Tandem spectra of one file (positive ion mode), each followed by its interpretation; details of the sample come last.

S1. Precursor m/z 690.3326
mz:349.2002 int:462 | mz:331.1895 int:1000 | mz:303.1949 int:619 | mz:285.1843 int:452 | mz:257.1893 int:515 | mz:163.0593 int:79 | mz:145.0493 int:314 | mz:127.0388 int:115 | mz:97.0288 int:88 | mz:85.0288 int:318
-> C32H52NO15+; most likely C32H48O15 as [M+NH4]+. No structure assigned. tR 5.0 min.
Peak assignments: 349.2002 C20H29O5+; 331.1895 C20H27O4+; 303.1949 C19H27O3+; 285.1843 C19H25O2+; 257.1893 C18H25O+; 163.0593 C6H11O5+; 145.0493 C6H9O4+; 127.0388 C6H7O3+; 97.0288 C5H5O2+; 85.0288 C4H5O2+

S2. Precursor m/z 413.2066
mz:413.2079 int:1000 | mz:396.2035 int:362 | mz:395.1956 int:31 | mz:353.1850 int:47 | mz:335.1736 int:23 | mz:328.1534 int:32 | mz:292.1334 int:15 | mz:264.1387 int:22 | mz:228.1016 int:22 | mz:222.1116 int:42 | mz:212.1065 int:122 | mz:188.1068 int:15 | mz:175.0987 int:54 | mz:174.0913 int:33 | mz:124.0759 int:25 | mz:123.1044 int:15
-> C23H29N2O5+; most likely C23H28N2O5 as [M+H]+. No structure assigned. tR 5.0 min.
Peak assignments: 413.2079 C23H29N2O5+ (precursor); 396.2035 C23H28N2O4+•; 395.1956 C23H27N2O4+ loss of H2O; 353.1850 C21H25N2O3+ loss of C2H4O2; 328.1534 C19H22NO4+ loss of C4H7NO; 292.1334 C19H18NO2+; 264.1387 C18H18NO+; 228.1016 C14H14NO2+; 222.1116 C12H16NO3+; 212.1065 C14H14NO+; 188.1068 C12H14NO+; 175.0987 C11H13NO+•; 174.0913 C11H12NO+; 124.0759 C7H10NO+

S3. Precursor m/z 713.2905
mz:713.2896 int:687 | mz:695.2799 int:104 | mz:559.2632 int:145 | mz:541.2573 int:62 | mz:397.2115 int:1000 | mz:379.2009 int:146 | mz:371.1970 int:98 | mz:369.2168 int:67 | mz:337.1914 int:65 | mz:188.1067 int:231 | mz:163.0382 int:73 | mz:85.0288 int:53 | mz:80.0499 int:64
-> Ion C36H44F2N4O7P+; neutral C36H43F2N4O7P, RDBE 17; structure open. tR 4.9 min.
Peak assignments: 713.2896 C36H44F2N4O7P+ (precursor); 695.2799 C36H42F2N4O6P+ loss of H2O; 397.2115 C23H29N2O4+; 369.2168 C22H29N2O3+; 188.1067 C12H14NO+; 85.0288 C4H5O2+

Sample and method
Source: Hedera canariensis
MS platform: Orbitrap Fusion
Study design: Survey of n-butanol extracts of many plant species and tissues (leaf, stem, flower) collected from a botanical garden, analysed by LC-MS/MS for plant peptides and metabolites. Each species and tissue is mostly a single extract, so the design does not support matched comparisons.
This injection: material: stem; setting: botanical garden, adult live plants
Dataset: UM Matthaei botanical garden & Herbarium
